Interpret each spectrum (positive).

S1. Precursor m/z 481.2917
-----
481.2908[999] C28H42NaO5+ precursor
355.2248[315] C21H32NaO3+
109.1014[35] C8H13+
81.0702[33] C6H9+
95.0857[27] C7H11+
97.1014[23] C7H13+
98.9137[22]
83.0854[22] C6H11+
111.1159[21] C8H15+
-----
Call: Ion C28H42NaO5+, likely [M+Na]+ of C28H42O5; structure open. Estimated probability 0.91. Retention time: 466 s.

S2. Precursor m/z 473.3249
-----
187.1118[999] C13H15O+
473.3246[619] C29H45O5+ precursor
285.2209[483] C20H29O+
267.2107[251] C20H27+
455.3122[139]
161.1323[118] C12H17+
269.1906[103] C19H25O+
189.1275[101] C13H17O+
315.1959[95] C20H27O3+
95.0858[81] C7H11+
188.1153[68]
93.0700[60] C7H9+
119.0856[60] C9H11+
163.1116[56] C11H15O+
211.1484[53] C16H19+
105.0698[51] C8H9+
286.2246[48]
133.1014[47] C10H13+
109.1014[45] C8H13+
185.1328[45] C14H17+
107.0855[45] C8H11+
171.1168[44] C13H15+
-----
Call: Composition C29H45O5+; not identified further. Estimated probability 0.97. Retention time: 428 s.

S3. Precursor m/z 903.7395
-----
81.0700[999] C6H9+
95.0855[671] C7H11+
67.0546[617] C5H7+
109.1012[321] C8H13+
69.0702[303] C5H9+
93.0698[290] C7H9+
83.0856[244] C6H11+
121.1011[229] C9H13+
55.0547[164] C4H7+
107.0854[164] C8H11+
79.0545[162] C6H7+
135.1164[147] C10H15+
123.1169[136] C9H15+
623.5050[126] C41H67O4+
97.1010[117] C7H13+
91.0543[94] C7H7+
57.0703[92] C4H9+
133.1013[90] C10H13+
903.7366[75] C57H100NaO6+ precursor
119.0857[69] C9H11+
601.5173[65]
621.4839[61] C39H66NaO4+
-----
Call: Ion C57H100NaO6+, likely [M+Na]+ of C57H100O6; structure open. Class: Glycerolipids. Estimated probability 0.90. Retention time: 657 s.

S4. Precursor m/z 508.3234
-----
448.3028[999] C24H43NNaO5+
508.3238[876] C26H47NNaO7+ precursor
264.2682[452] C18H34N+
306.2779[140]
388.2818[125] C22H39NNaO3+
84.0445[112] C4H6NO+
449.3070[111]
426.3215[83] C24H44NO5+
265.2489[70]
324.2900[55] C20H38NO2+
93.0699[42] C7H9+
366.2993[41] C22H40NO3+
282.2788[40] C18H36NO+
60.0449[39]
67.0545[31]
81.0700[31]
135.1165[30]
95.0854[30]
121.1010[29]
265.2730[27]
83.0856[26]
69.0701[26]
-----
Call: Ion C26H47NNaO7+, likely [M+Na]+ of C26H47NO7; structure open. Class: Carboxylic acids and derivatives. Estimated probability 0.98. Retention time: 492 s.
Structure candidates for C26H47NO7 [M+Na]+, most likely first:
[(2S,3S,4R)-2-acetamido-3,4-diacetyloxyoctadecyl] acetate, CCCCCCCCCCCCCCC(OC(C)=O)C(OC(C)=O)C(COC(C)=O)NC(C)=O: 0.33
CC(=O)NC(COC(C)=O)C(OC(C)=O)C(CCCCCCCCCCCC(C)C)OC(C)=O (in silico): 0.07
[(2R,3R,6S)-2-acetamido-3,6-diacetyloxyoctadecyl] acetate, CCCCCCCCCCCCC(CCC(OC(C)=O)C(COC(C)=O)NC(C)=O)OC(C)=O: 0.05
other: 0.55

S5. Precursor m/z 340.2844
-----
340.2847[999] C20H38NO3+ precursor
60.0448[319] C2H6NO+
298.2735[207] C18H36NO2+
83.0856[132] C6H11+
69.0702[122] C5H9+
280.2630[121] C18H34NO+
142.1590[115] C9H20N+
97.1012[107] C7H13+
95.0855[92] C7H11+
81.0700[88] C6H9+
109.1011[76] C8H13+
263.2366[75] C18H31O+
55.0547[52] C4H7+
67.0546[49] C5H7+
245.2261[48] C18H29+
111.1167[46] C8H15+
172.1332[45] C9H18NO2+
322.2738[43] C20H36NO2+
57.0703[41] C4H9+
147.1168[41] C11H15+
133.1012[40] C10H13+
123.1169[36] C9H15+
-----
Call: Ion C20H38NO3+, likely [M+H]+ of C20H37NO3; structure open. Class: Fatty Acyls. Estimated probability 0.80. Retention time: 434 s.

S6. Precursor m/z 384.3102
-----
264.2687[999] C18H34N+
265.2517[949] C18H33O+
384.3091[680] C22H42NO4+ precursor
282.2787[584] C18H36NO+
84.0446[498] C4H6NO+
60.0447[439] C2H6NO+
324.2896[316] C20H38NO2+
81.0700[222] C6H9+
121.1011[189] C9H13+
67.0545[169] C5H7+
95.0855[168] C7H11+
93.0698[157] C7H9+
306.2800[138] C20H36NO+
57.0704[90] C4H9+
343.2228[77]
109.1013[75] C8H13+
71.0859[74] C5H11+
342.3008[67] C20H40NO3+
79.0546[67] C6H7+
55.0547[60] C4H7+
265.2764[60]
83.0490[59] C5H7O+
-----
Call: Composition C22H42NO4+; not identified further. Estimated probability 0.98. Retention time: 452 s.

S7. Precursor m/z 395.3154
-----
71.0858[999] C5H11+
99.0805[723] C6H11O+
151.1115[348] C10H15O+
377.3054[325] C24H41O3+
81.0700[253] C6H9+
95.0855[247] C7H11+
93.0700[199] C7H9+
135.1169[171] C10H15+
109.1011[167] C8H13+
85.1012[143] C6H13+
67.0547[140] C5H7+
119.0853[133] C9H11+
121.1012[130] C9H13+
83.0857[129] C6H11+
107.0854[127] C8H11+
133.1014[124] C10H13+
113.0962[123] C7H13O+
69.0702[123] C5H9+
261.2210[123] C18H29O+
91.0543[117] C7H7+
57.0703[76] C4H9+
165.1279[73] C11H17O+
-----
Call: Composition C24H43O4+; not identified further. Class: Fatty Acyls. Estimated probability 0.94. Retention time: 449 s.

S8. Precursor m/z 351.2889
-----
351.2892[999] C22H39O3+ precursor
333.2789[210] C22H37O2+
67.0546[178] C5H7+
81.0701[177] C6H9+
109.1013[170] C8H13+
71.0859[165] C5H11+
93.0700[158] C7H9+
99.0805[155] C6H11O+
107.0855[147] C8H11+
95.0856[129] C7H11+
121.1014[116] C9H13+
133.1008[63] C10H13+
165.1273[62] C11H17O+
135.1168[61] C10H15+
97.1015[58] C7H13+
83.0857[58] C6H11+
333.2073[54]
277.2162[50]
69.0700[50] C5H9+
119.0852[45] C9H11+
292.2610[45]
79.0545[44] C6H7+
-----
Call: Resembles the [M+H]+ spectrum of FA 18:2;O (m/z 297.2424); the precursor differs by +C4H6. (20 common, 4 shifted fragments) So [M+H]+ of C22H38O3. The formula is firmer than the structure. Retention time: 437 s.

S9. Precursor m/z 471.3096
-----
187.1117[999] C13H15O+
283.2052[417] C20H27O+
213.1279[169] C15H17O+
453.3005[134] C29H41O4+
241.1586[87] C17H21O+
95.0854[63] C7H11+
109.1012[40] C8H13+
67.0544[35]
188.1152[35]
81.0702[34]
265.1946[30]
185.0961[29]
241.1948[28]
139.1116[27]
301.2151[26]
471.3144[26] C29H43O5+ precursor
125.0961[25]
83.0857[24]
201.1275[24]
123.0802[23]
97.1011[23]
163.1135[22]
-----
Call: Composition C29H43O5+; not identified further. Class: Prenol lipids. Estimated probability 0.99. Retention time: 432 s.

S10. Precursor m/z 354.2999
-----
354.2998[999] C21H40NO3+ precursor
312.2888[761] C19H38NO2+
60.0448[324] C2H6NO+
294.2787[302] C19H36NO+
91.0574[245]
83.0855[232] C6H11+
95.0856[225] C7H11+
285.0094[200]
69.0702[189] C5H9+
81.0700[170] C6H9+
109.1011[164] C8H13+
97.1010[140] C7H13+
73.0472[75]
71.0858[71] C5H11+
57.0703[71] C4H9+
67.0547[57] C5H7+
55.0546[56] C4H7+
107.0855[55] C8H11+
135.1169[54] C10H15+
277.2504[52]
123.1170[50] C9H15+
93.0700[50] C7H9+
-----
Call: Composition C21H40NO3+; not identified further. Estimated probability 1.00. Retention time: 453 s.

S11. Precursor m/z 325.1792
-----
325.1794[999] C21H25O3+ precursor
131.0492[580] C9H7O+
261.8948[159]
227.1275[145]
163.1117[124] C11H15O+
103.0542[104] C8H7+
81.0699[102] C6H9+
233.8998[102]
95.0854[101] C7H11+
93.0701[101] C7H9+
71.0858[52] C5H11+
109.1011[50] C8H13+
135.1167[49] C10H15+
197.1169[44] C11H17O3+
173.0594[37] C11H9O2+
151.0750[34] C9H11O2+
123.0805[31] C8H11O+
179.1067[30] C11H15O2+
119.0850[30] C9H11+
67.0546[30] C5H7+
55.0548[30] C4H7+
153.1291[29]
-----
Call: Composition C21H25O3+; not identified further. Estimated probability 0.93. Retention time: 434 s.

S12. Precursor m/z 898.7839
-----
95.0854[999] C7H11+
81.0700[981] C6H9+
67.0545[725] C5H7+
109.1011[522] C8H13+
601.5184[495] C39H69O4+
69.0702[421] C5H9+
121.1010[354] C9H13+
83.0856[329] C6H11+
93.0698[322] C7H9+
599.5027[302] C39H67O4+
123.1168[261] C9H15+
135.1167[259] C10H15+
97.1011[250] C7H13+
107.0855[228] C8H11+
55.0547[193] C4H7+
79.0543[189] C6H7+
263.2364[160] C18H31O+
149.1323[154] C11H17+
91.0543[115] C7H7+
133.1010[114] C10H13+
163.1479[107] C12H19+
602.5208[107]
-----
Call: Level 3: TG 54:5 | C57H100O6 | [M+NH4]+. Retention time: 639 s.

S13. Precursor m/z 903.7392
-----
81.0700[999] C6H9+
95.0855[782] C7H11+
67.0545[626] C5H7+
69.0702[419] C5H9+
109.1011[338] C8H13+
83.0857[334] C6H11+
93.0698[320] C7H9+
121.1010[308] C9H13+
97.1013[239] C7H13+
55.0547[211] C4H7+
107.0855[208] C8H11+
79.0545[164] C6H7+
135.1168[151] C10H15+
903.7388[149] C57H100NaO6+ precursor
123.1164[140] C9H15+
623.4977[133]
91.0540[125] C7H7+
119.0857[79] C9H11+
621.4847[75] C39H66NaO4+
57.0704[67] C4H9+
133.1013[53] C10H13+
149.1323[51] C11H17+
-----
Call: Ion C57H100NaO6+, likely [M+Na]+ of C57H100O6; structure open. Class: Glycerolipids. Estimated probability 0.90. Retention time: 627 s.

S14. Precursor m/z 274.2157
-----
274.2159[999] C18H28NO+ precursor
176.1431[512] C12H18N+
71.0858[235] C5H11+
99.0805[143] C6H11O+
133.1009[84] C10H13+
105.0698[66] C8H9+
147.0804[63] C10H11O+
149.0964[54] C10H13O+
107.0853[50] C8H11+
229.1593[49] C16H21O+
88.0757[47] C4H10NO+
159.1159[47] C12H15+
106.0862[45]
119.0851[44] C9H11+
81.0701[44] C6H9+
161.0954[41] C11H13O+
147.1161[41] C11H15+
134.0959[40] C9H12N+
177.1463[37]
93.0698[36] C7H9+
-----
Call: Composition C18H28NO+; not identified further. Estimated probability 0.98. Retention time: 456 s.

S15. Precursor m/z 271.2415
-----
271.2418[999] C20H31+ precursor
187.1479[322] C14H19+
81.0701[292] C6H9+
95.0856[271] C7H11+
109.1011[271] C8H13+
147.1169[253] C11H15+
133.1011[253] C10H13+
215.1791[230] C16H23+
173.1323[227] C13H17+
123.1167[224] C9H15+
161.1326[217] C12H17+
159.1171[201] C12H15+
145.1012[185] C11H13+
135.1162[183] C10H15+
119.0857[180] C9H11+
107.0854[178] C8H11+
93.0699[113] C7H9+
121.1010[111] C9H13+
149.1326[107] C11H17+
243.2107[106] C18H27+
69.0700[82] C5H9+
189.1274[77]
-----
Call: Composition C20H31+; not identified further. Estimated probability 1.00. Retention time: 468 s.

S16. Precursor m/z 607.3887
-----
495.2650[999] C30H40O4P+
327.0764[588]
383.1388[484]
439.2027[414] C26H32O4P+
57.0704[304] C4H9+
496.2698[145]
551.3272[123] C34H48O4P+
119.1241[66]
123.1506[62]
93.9552[56]
77.0404[56]
-----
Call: Ion C38H56O4P+, likely [M+H]+ of C38H55O4P; structure open. Class: Organic phosphoric acids and derivatives. Estimated probability 0.96. Retention time: 635 s.
Structure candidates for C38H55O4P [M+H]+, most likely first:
CC(C)(C)c1ccc(OP(=O)(Oc2ccc(C(C)(C)C)cc2C(C)(C)C)Oc2ccc(C(C)(C)C)cc2C(C)(C)C)cc1 (in silico): 0.15
(2-tert-butylphenyl) bis(2,4-ditert-butylphenyl) phosphate, CC(C)(C)c1ccc(OP(=O)(Oc2ccccc2C(C)(C)C)Oc2ccc(C(C)(C)C)cc2C(C)(C)C)c(C(C)(C)C)c1: 0.14
other: 0.71

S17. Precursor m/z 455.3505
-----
187.1116[999] C13H15O+
455.3534[854] C30H47O3+ precursor
95.0855[221] C7H11+
197.0808[178]
283.2058[159] C20H27O+
109.1012[144] C8H13+
83.0857[133] C6H11+
81.0701[72] C6H9+
171.1170[64] C13H15+
67.0546[60] C5H7+
339.1942[59]
437.3440[59]
93.0702[55] C7H9+
341.2061[53]
71.0858[52] C5H11+
107.0852[51] C8H11+
123.1165[50] C9H15+
147.1166[48] C11H15+
201.1262[45]
137.0596[45] C8H9O2+
159.1171[41] C12H15+
371.2325[41]
-----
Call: Composition C30H47O3+; not identified further. Estimated probability 0.99. Retention time: 473 s.

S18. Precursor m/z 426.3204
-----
264.2683[999] C18H34N+
426.3208[264] C24H44NO5+ precursor
84.0445[230] C4H6NO+
265.2493[181]
306.2785[178] C20H36NO+
282.2787[145] C18H36NO+
60.0448[111] C2H6NO+
324.2891[103] C20H38NO2+
93.0698[102] C7H9+
95.0855[73] C7H11+
366.3012[68] C22H40NO3+
79.0544[67] C6H7+
121.1010[67] C9H13+
81.0699[64] C6H9+
67.0545[56] C5H7+
265.2729[55]
82.0652[53] C5H8N+
69.0702[49] C5H9+
97.1011[48] C7H13+
57.0703[45] C4H9+
183.1380[44] C11H19O2+
109.1011[43] C8H13+
-----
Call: Composition C24H44NO5+; not identified further. Class: Carboxylic acids and derivatives. Estimated probability 0.99. Retention time: 491 s.
Structure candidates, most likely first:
N,O,O-Triacetylsphingosine, CCCCCCCCCCCCCC=CC(OC(C)=O)C(COC(C)=O)NC(C)=O as [M+H]+: 0.31
CCCCCCCCCCCCCCC(O)C(OC(C)=O)C(COC(C)=O)NC(C)=O as [M+H-H2O]+: 0.07
CCCCCCCCCCCCCCC(OC(C)=O)C(O)C(COC(C)=O)NC(C)=O as [M+H-H2O]+: 0.06
CCCCCCCCCCCCCCC(OC(C)=O)C(OC(C)=O)C(CO)NC(C)=O as [M+H-H2O]+: 0.05
other: 0.51

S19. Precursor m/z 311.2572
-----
81.0700[999] C6H9+
95.0855[974] C7H11+
109.1012[766] C8H13+
293.2116[454]
123.1167[443] C9H15+
183.1378[426] C11H19O2+
67.0546[400] C5H7+
69.0702[295] C5H9+
121.1010[289] C9H13+
71.0859[285] C5H11+
97.1016[268] C7H13+
135.1170[234] C10H15+
79.0547[226] C6H7+
275.2015[224]
119.0859[223] C9H11+
293.2476[215] C19H33O2+
83.0860[203] C6H11+
93.0703[201] C7H9+
123.0809[193] C8H11O+
107.0860[192] C8H11+
99.0808[183] C6H11O+
133.1018[167] C10H13+
-----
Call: Composition C19H35O3+; not identified further. Estimated probability 1.00. Retention time: 424 s.

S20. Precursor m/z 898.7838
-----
81.0700[999] C6H9+
95.0854[921] C7H11+
67.0545[860] C5H7+
109.1011[564] C8H13+
601.5212[501]
93.0700[362] C7H9+
599.5051[348]
69.0702[331] C5H9+
121.1013[307] C9H13+
83.0860[307] C6H11+
79.0546[258] C6H7+
107.0858[252] C8H11+
135.1174[250] C10H15+
123.1169[240] C9H15+
97.1015[231] C7H13+
263.2369[110] C18H31O+
55.0548[107] C4H7+
119.0856[102] C9H11+
105.0700[102] C8H9+
149.1325[83] C11H17+
147.1167[78] C11H15+
602.5238[77]
-----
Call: triacylglycerol; TG 54:5; C57H100O6; [M+NH4]+. Retention time: 609 s.

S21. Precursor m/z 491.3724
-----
109.1011[999] C8H13+
67.0546[791] C5H7+
95.0855[600] C7H11+
491.3714[598] C30H51O5+ precursor
81.0701[374] C6H9+
121.1010[134] C9H13+
93.0700[130] C7H9+
173.1171[130] C9H17O3+
83.0855[123] C6H11+
119.0852[105] C9H11+
107.0853[102] C8H11+
133.1012[97] C10H13+
211.0940[86]
123.1169[85] C9H15+
97.1012[80] C7H13+
308.2791[77]
91.0542[74] C7H7+
55.0548[74] C4H7+
69.0700[73] C5H9+
99.0804[69] C6H11O+
482.6959[67]
123.9470[60]
-----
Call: Composition C30H51O5+; not identified further. Estimated probability 0.98. Retention time: 457 s.

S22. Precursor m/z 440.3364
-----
264.2680[999] C18H34N+
81.0700[136] C6H9+
306.2788[126] C20H36NO+
440.3363[123] C25H46NO5+ precursor
107.0856[122] C8H11+
265.2519[113] C18H33O+
84.0445[112] C4H6NO+
95.0858[98] C7H11+
121.1015[97] C9H13+
67.0546[96] C5H7+
282.2782[93] C18H36NO+
90.9767[92]
83.0860[81] C6H11+
278.8527[80]
151.1841[73]
71.0859[71] C5H11+
78.1078[65]
58.9701[57]
-----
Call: Best ion formula, uncertain: C25H46NO5+. Estimated probability 0.84. Retention time: 507 s.

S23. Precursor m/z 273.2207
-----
273.2207[999] C19H29O+ precursor
163.1116[343] C11H15O+
227.1435[119]
107.0855[112] C8H11+
109.1012[102] C8H13+
217.1585[101] C15H21O+
95.0854[95] C7H11+
93.0699[83] C7H9+
123.0801[81] C8H11O+
255.2101[77] C19H27+
81.0699[74] C6H9+
119.0854[73] C9H11+
199.1482[69] C15H19+
123.1163[64] C9H15+
133.1005[60] C10H13+
161.1327[58] C12H17+
105.0698[37] C8H9+
147.1166[36] C11H15+
213.1638[35] C16H21+
135.1168[34] C10H15+
149.0960[34] C10H13O+
159.1163[33] C12H15+
-----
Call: Composition C19H29O+; not identified further. Estimated probability 1.00. Retention time: 450 s.

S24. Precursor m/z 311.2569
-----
81.0701[999] C6H9+
169.1224[821] C10H17O2+
57.0703[779] C4H9+
95.0856[761] C7H11+
109.1012[623] C8H13+
279.2310[522] C18H31O2+
127.1116[509] C8H15O+
293.2096[477]
67.0546[436] C5H7+
135.1167[416] C10H15+
69.0702[357] C5H9+
83.0856[313] C6H11+
123.1168[312] C9H15+
93.0700[266] C7H9+
183.1374[261] C11H19O2+
97.1010[246] C7H13+
107.0858[238] C8H11+
79.0545[151] C6H7+
184.8893[149]
99.0806[143] C6H11O+
71.0857[140] C5H11+
149.1328[134] C11H17+
-----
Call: Composition C19H35O3+; not identified further. Estimated probability 1.00. Retention time: 469 s.

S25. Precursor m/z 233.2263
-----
121.1012[999] C9H13+
135.1168[857] C10H15+
233.2263[797] C17H29+ precursor
95.0855[539] C7H11+
81.0700[515] C6H9+
67.0545[434] C5H7+
93.0698[312] C7H9+
107.0856[308] C8H11+
149.1326[287] C11H17+
109.1009[205] C8H13+
79.0544[194] C6H7+
151.1479[137] C11H19+
69.0701[108] C5H9+
137.1323[82] C10H17+
83.0856[81] C6H11+
163.1479[70] C12H19+
97.1013[69] C7H13+
191.1788[60] C14H23+
123.1166[60] C9H15+
91.0546[26]
136.1193[21]
55.0548[21]
-----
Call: Composition C17H29+; not identified further. Estimated probability 1.00. Retention time: 428 s.
Structure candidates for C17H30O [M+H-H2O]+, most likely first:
heptadeca-7,9,12-trien-6-ol, CCCCC=CCC=CC=CC(O)CCCCC: 0.09
C=CCCCCCC(O)C=CC=CCCCCC (in silico): 0.04
other: 0.87

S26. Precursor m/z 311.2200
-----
293.2110[999] C18H29O3+
71.0858[450] C5H11+
81.0700[387] C6H9+
99.0804[385] C6H11O+
275.1997[330] C18H27O2+
93.0699[305] C7H9+
107.0854[299] C8H11+
109.1013[296] C8H13+
95.0854[294] C7H11+
125.0961[281] C8H13O+
251.1795[269]
111.0804[264] C7H11O+
293.2465[259]
67.0546[250] C5H7+
69.0702[159] C5H9+
83.0858[152] C6H11+
121.1014[141] C9H13+
97.1013[136] C7H13+
145.1010[136] C11H13+
55.0546[132] C4H7+
55.0182[124] C3H3O+
237.1837[117]
-----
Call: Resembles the [M+H]+ spectrum of FA 18:2;O (m/z 297.2424); the precursor differs by +O -H2. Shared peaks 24, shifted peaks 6. That gives C18H30O4 ([M+H]+). The scaffold is a hypothesis. Retention time: 451 s.

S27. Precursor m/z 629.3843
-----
315.1956[999] C20H27O3+
187.1118[364] C13H15O+
269.1894[219] C19H25O+
121.1013[122] C9H13+
95.0853[121] C7H11+
316.2013[86]
107.0852[81] C8H11+
131.0855[75] C10H11+
135.1152[65]
339.4175[60]
337.1618[59]
130.0507[56]
174.9431[56]
493.5693[55]
340.2776[54]
-----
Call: Composition C40H53O6+; not identified further. Class: Prenol lipids. Estimated probability 0.96. Retention time: 443 s.

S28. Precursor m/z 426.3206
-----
264.2686[999] C18H34N+
426.3181[365] C24H44NO5+ precursor
95.0858[300] C7H11+
306.2792[281] C20H36NO+
81.0703[242] C6H9+
265.2533[195] C18H33O+
67.0546[182] C5H7+
107.0853[167] C8H11+
358.2411[123]
97.1015[121] C7H13+
121.1016[119] C9H13+
135.1172[112] C10H15+
125.0964[107] C8H13O+
84.0447[106] C4H6NO+
109.1014[103] C8H13+
93.0702[72] C7H9+
79.0546[71] C6H7+
282.2783[70] C18H36NO+
57.0704[69] C4H9+
273.0300[69]
69.0705[66] C5H9+
147.1165[65] C11H15+
-----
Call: Composition C24H44NO5+; not identified further. Class: Carboxylic acids and derivatives. Estimated probability 0.99. Retention time: 452 s.

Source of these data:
Instrument: Q Exactive
Preparation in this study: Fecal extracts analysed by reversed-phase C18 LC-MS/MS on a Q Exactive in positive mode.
Run type: medium control
Title: ONR Primary - Rat - fecal
Tags: ONR, Stool, metabolomics, sleep, GNPS
